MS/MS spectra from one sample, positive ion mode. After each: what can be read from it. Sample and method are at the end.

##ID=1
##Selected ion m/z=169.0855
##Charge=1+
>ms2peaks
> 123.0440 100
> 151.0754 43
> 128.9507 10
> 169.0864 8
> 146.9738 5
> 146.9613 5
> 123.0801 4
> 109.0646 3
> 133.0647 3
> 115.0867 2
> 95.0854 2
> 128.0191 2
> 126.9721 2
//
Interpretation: Composition C9H13O3+; not identified further. Estimated probability 1.00. tR 165 s.
Peak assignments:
  169.0864 precursor
  151.0754 C9H11O2+ loss of H2O
  123.0801 C8H11O+ loss of CH2O2
  123.0440 C7H7O2+ loss of C2H6O

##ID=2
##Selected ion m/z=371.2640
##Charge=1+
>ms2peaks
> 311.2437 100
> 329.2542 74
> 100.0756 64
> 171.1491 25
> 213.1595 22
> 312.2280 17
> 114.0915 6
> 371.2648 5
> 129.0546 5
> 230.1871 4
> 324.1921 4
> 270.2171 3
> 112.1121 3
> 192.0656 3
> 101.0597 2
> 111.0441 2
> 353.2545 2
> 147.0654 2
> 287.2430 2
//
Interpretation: Best formula C18H34N4O4 as [M+H]+; not identified further. tR 166 s.
Peak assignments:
  371.2648 precursor
  329.2542 C16H33N4O3+ loss of C2H2O
  312.2280 C16H30N3O3+ loss of C2H5NO
  311.2437 C16H31N4O2+ loss of C2H4O2
  213.1595 C11H21N2O2+ loss of C7H14N2O2
  171.1491 C9H19N2O+
  129.0546 C6H9O3+
  114.0915 C6H12NO+
  100.0756 C5H10NO+

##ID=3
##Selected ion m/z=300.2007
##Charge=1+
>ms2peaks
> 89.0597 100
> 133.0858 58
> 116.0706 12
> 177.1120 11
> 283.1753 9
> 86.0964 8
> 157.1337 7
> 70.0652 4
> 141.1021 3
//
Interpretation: C12H26O7, seen as [M+NH4]+; assigned to Hexaethylene glycol, OCCOCCOCCOCCOCCOCCO. Class: Organooxygen compounds. Estimated probability 0.97. tR 166 s.
Candidates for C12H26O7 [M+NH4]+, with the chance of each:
  Hexaethylene glycol, OCCOCCOCCOCCOCCOCCO: 0.97
  not listed: 0.03
Peak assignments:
  283.1753 C12H27O7+ loss of NH3
  133.0858 C6H13O3+ (*CCOCCOCCO)
  89.0597 C4H9O2+ (*CCOCCO)

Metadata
Organism: Mandrillus sphinx
Acquired on: Q Exactive
Study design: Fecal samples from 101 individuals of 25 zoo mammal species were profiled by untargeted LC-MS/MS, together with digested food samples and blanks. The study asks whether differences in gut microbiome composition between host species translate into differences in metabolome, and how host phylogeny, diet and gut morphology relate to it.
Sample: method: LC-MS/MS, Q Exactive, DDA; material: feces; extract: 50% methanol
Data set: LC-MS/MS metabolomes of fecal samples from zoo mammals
